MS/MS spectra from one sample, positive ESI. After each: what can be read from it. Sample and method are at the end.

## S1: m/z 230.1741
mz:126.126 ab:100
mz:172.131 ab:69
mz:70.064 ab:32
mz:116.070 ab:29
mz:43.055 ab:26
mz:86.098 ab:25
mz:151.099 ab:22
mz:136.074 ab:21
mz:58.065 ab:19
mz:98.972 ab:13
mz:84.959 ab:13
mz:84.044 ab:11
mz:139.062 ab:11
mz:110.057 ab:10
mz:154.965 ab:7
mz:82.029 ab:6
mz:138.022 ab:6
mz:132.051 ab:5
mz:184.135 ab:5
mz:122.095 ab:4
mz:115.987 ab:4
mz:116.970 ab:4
Likely formula C12H23NO3 ([M+H]+, ion C12H24NO3+).

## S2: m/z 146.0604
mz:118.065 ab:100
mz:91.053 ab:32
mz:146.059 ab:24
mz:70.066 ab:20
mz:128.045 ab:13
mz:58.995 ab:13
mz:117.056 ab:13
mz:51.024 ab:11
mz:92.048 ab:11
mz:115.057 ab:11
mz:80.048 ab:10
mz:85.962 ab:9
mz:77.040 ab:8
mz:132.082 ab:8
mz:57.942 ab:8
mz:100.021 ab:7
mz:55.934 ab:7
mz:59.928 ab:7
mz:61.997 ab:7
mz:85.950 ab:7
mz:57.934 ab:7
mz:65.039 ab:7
Composition C9H8NO+; not identified further.

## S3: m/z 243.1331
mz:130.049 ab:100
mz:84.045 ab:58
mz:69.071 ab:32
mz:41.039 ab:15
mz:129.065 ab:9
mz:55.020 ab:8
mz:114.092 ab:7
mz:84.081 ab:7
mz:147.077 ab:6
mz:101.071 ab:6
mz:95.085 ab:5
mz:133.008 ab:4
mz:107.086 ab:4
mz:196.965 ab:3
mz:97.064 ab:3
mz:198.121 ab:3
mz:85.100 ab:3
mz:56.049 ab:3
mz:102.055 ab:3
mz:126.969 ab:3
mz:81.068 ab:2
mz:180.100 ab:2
Likely formula C11H18N2O4 ([M+H]+, ion C11H19N2O4+). Likely class: Carboxylic acids and derivatives.

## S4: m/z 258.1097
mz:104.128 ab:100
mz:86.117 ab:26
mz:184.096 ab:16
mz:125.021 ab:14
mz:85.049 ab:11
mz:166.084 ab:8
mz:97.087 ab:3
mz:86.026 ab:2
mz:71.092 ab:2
Unassigned.

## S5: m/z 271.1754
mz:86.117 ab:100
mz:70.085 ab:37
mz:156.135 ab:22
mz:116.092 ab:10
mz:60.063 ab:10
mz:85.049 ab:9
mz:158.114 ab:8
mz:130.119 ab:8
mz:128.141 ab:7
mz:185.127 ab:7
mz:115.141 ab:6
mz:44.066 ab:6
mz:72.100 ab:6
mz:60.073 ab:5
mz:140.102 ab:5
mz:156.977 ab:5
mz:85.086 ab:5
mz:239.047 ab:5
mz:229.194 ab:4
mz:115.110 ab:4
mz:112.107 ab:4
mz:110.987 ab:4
No confident match or formula.

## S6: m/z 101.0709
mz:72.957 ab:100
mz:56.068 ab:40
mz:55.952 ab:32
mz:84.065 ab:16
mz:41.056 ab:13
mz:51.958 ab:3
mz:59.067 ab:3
No confident match or formula.

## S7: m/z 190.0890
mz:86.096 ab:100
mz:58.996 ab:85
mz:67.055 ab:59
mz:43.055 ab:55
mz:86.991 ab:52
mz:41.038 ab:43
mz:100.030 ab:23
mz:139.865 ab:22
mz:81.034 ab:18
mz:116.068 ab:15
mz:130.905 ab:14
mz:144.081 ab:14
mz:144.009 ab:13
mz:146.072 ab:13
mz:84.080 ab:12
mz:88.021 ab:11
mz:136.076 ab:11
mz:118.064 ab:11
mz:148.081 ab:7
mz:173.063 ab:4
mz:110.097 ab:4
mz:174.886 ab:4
Likely formula C8H15NO2S ([M+H]+, ion C8H16NO2S+). Likely class: Carboxylic acids and derivatives.

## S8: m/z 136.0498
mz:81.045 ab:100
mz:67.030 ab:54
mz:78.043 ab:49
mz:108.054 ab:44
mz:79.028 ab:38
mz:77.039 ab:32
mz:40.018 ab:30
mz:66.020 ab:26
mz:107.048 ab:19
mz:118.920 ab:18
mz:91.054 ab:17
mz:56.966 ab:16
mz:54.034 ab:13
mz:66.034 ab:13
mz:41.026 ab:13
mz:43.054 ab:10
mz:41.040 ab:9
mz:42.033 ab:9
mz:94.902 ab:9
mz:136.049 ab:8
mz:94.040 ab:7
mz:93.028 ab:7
Likely formula C6H5N3O ([M+H]+, ion C6H6N3O+).
Possible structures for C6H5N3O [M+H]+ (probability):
1H-imidazo[1,2-a]imidazole-5-carbaldehyde, O=Cc1cnc2[nH]ccn12 15%
5-methyl-[1,2]oxazolo[3,4-b]pyrazine, Cc1cnc2nocc2n1 7%
7-methylimidazo[4,5-d]oxazine, Cc1nocc2ncnc1-2 7%
7H-imidazo[1,2-a]imidazole-6-carbaldehyde, O=Cc1cn2ccnc2[nH]1 6%
7-methyl-[1,2]oxazolo[4,3-d]pyrimidine, Cc1ncnc2conc12 5%
other 60%

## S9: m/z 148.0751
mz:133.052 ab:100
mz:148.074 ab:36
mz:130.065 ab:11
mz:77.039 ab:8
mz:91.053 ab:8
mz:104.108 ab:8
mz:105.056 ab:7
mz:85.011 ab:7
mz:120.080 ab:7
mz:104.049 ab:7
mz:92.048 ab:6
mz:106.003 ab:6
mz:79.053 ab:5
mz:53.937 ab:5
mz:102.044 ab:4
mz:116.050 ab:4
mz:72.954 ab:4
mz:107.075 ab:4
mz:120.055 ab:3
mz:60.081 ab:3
Fragment formulas: 130.065 C9H8N+, 120.080 C8H10N+, 116.050 C8H6N+, 104.049 C7H6N+, 91.053 C7H7+, 77.039 C6H5+. Likely formula C9H9NO ([M+H]+, ion C9H10NO+). Likely class: Indoles and derivatives.

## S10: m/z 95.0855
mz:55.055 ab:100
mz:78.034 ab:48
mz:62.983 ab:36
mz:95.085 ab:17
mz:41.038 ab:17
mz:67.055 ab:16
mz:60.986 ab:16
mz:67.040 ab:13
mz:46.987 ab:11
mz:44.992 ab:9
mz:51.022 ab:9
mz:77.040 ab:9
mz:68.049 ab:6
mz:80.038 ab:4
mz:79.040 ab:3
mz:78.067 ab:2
Fragment formulas: 55.055 C4H7+, 41.038 C3H5+. Composition C7H11+; not identified further.

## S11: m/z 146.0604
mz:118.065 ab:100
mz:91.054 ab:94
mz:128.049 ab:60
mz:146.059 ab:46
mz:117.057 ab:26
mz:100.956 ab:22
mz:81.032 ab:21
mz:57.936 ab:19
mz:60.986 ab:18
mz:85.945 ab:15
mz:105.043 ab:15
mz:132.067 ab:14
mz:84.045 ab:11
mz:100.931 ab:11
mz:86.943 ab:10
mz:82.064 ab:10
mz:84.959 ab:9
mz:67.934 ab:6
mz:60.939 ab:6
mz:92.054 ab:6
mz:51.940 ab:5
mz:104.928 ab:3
Composition C9H8NO+; not identified further.

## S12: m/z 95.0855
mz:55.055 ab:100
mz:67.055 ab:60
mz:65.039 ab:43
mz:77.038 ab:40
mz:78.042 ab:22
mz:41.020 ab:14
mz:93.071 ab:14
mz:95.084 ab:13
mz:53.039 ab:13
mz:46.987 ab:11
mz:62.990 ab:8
Composition C7H11+; not identified further.
Possible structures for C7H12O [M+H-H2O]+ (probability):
2E,4Z-Heptadien-1-ol, CCC=CC=CCO 13%
other 87%

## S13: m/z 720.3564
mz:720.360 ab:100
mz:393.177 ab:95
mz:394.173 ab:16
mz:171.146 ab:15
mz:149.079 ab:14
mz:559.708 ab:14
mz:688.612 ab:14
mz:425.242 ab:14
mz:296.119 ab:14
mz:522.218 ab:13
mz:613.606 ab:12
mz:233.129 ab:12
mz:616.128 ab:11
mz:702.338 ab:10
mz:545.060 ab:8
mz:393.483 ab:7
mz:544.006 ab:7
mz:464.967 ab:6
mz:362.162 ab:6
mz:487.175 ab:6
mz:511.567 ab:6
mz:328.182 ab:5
Not annotated.

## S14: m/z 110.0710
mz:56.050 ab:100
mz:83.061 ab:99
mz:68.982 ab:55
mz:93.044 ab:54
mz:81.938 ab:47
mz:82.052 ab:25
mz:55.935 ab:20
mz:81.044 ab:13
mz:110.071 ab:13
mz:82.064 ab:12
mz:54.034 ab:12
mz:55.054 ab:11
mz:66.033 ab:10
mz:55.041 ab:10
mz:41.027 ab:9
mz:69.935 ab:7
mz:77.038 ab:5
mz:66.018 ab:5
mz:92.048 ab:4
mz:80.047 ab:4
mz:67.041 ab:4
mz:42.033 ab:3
Assigned ions: 83.061 C4H7N2+, 56.050 C3H6N+. Likely formula C5H7N3 ([M+H]+, ion C5H8N3+).
Possible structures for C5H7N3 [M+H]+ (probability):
2-(1H-imidazol-5-yl)ethenamine, NC=Cc1cnc[nH]1 13%
3,4-diaminopyridine, N=c1cc[nH]cc1N 5%
other 82%

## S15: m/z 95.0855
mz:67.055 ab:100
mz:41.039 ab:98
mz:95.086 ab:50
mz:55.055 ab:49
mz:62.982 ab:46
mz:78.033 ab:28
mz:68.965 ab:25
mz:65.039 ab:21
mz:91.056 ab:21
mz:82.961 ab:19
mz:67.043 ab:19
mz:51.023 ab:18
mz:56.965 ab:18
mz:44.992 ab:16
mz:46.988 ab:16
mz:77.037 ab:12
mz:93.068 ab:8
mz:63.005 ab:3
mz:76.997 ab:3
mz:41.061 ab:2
Composition C7H11+; not identified further.

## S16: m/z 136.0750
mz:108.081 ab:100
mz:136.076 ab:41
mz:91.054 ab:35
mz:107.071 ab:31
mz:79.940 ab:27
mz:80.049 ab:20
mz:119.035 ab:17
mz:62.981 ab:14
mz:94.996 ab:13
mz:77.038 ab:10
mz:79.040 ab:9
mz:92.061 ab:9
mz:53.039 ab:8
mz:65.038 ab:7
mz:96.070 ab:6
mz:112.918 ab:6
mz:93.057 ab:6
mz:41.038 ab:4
Fragment formulas: 108.081 C7H10N+, 91.054 C7H7+. Composition C8H10NO+; not identified further.

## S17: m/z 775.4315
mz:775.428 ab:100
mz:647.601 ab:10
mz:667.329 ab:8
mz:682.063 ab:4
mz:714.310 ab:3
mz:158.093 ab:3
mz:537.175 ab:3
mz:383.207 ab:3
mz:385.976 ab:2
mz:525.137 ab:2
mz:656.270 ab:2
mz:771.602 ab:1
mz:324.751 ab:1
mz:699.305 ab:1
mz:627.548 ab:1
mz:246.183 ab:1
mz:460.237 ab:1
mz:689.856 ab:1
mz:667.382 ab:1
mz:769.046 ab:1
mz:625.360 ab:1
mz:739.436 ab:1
No confident match or formula.

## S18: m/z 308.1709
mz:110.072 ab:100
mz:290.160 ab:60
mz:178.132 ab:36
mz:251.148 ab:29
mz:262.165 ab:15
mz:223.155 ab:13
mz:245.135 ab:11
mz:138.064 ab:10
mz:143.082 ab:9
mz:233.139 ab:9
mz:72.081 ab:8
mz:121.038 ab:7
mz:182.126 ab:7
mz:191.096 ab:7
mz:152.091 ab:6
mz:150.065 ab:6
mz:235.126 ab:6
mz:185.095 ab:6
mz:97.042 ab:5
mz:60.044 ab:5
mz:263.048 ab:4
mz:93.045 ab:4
Likely formula C14H21N5O3 ([M+H]+, ion C14H22N5O3+). Likely class: Carboxylic acids and derivatives.
Possible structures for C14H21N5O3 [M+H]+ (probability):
CC(C)CC1NC(=O)CNC(=O)C(Cc2cnc[nH]2)NC1=O (in silico) 11%
CC(C)CC1NC(=O)C(Cc2cnc[nH]2)NC(=O)CNC1=O (in silico) 9%
other 80%

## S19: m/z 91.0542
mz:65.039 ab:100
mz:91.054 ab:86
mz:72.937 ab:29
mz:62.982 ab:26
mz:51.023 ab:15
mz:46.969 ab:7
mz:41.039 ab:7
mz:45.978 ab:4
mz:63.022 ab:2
Composition C7H7+; not identified further.

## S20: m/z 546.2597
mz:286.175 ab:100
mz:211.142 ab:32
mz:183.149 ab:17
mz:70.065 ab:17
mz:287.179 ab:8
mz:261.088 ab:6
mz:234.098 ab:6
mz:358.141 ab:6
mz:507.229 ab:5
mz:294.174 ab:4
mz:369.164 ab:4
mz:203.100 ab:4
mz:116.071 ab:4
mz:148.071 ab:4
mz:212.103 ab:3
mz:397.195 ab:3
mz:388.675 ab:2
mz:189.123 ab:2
No confident match or formula.

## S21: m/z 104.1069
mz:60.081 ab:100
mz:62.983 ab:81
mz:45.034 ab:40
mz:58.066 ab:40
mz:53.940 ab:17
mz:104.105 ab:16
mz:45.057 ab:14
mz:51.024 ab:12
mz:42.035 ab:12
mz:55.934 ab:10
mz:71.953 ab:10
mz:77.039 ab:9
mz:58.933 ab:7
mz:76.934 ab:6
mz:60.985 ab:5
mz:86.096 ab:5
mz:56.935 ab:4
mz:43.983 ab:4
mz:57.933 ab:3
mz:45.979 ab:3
Composition C5H14NO+; not identified further. Likely class: Organonitrogen compounds. Possibly formed in the source.

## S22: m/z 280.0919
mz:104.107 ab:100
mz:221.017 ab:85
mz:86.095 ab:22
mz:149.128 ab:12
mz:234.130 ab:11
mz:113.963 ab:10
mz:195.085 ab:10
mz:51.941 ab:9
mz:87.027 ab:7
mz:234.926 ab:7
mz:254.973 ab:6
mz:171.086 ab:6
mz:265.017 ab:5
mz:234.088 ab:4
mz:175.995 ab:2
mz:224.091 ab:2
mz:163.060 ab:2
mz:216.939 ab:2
Best structure, with high confidence: Glycero-3-phosphocholine, C[N+](C)(C)CCOP(=O)([O-])OCC(O)CO (C8H20NO6P, [M+Na]+). Likely class: Glycerophospholipids.
Possible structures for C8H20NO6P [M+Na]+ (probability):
Glycero-3-phosphocholine, C[N+](C)(C)CCOP(=O)([O-])OCC(O)CO 94%
other 6%

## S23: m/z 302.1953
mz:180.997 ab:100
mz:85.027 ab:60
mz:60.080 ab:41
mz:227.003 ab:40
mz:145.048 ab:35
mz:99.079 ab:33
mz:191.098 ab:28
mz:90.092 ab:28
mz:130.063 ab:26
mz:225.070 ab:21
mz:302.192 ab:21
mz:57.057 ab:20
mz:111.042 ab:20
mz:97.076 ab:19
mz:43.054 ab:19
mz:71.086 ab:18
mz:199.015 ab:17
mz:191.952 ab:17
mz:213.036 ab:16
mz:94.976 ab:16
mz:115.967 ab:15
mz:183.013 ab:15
Fragments are those of a acylcarnitine. Mass fits CAR 8:1;O, C15H27NO5, as [M+H]+.

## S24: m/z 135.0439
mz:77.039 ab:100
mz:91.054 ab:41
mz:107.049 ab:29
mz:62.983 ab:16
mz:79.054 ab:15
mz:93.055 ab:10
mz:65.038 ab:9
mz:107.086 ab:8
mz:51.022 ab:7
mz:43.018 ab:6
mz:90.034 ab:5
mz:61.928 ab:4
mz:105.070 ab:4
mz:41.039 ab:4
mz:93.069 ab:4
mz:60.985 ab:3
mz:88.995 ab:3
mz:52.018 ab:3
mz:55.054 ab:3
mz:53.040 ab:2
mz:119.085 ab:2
Assigned ions: 107.049 C7H7O+, 91.054 C7H7+, 77.039 C6H5+. Composition C8H7O2+; not identified further.
Possible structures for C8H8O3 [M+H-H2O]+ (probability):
Piperonyl alcohol, OCc1ccc2c(c1)OCO2 34%
1,3-benzodioxol-4-ylmethanol, OCc1cccc2c1OCO2 11%
Vanillin, COc1cc(C=O)ccc1O 6%
other 49%

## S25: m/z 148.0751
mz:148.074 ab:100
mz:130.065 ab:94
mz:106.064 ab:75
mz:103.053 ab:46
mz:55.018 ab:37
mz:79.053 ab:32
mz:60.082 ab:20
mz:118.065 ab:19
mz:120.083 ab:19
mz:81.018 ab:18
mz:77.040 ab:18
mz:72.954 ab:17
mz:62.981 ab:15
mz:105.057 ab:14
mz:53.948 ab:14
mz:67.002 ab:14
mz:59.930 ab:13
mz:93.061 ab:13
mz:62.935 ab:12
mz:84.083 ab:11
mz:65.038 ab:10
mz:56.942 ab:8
Likely formula C9H9NO ([M+H]+, ion C9H10NO+).

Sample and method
Species: Homo sapiens
Acquired on: 6545 Q-TOF LC/MS
Data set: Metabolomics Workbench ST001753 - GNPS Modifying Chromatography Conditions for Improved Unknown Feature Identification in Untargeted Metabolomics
Tags: GNPS
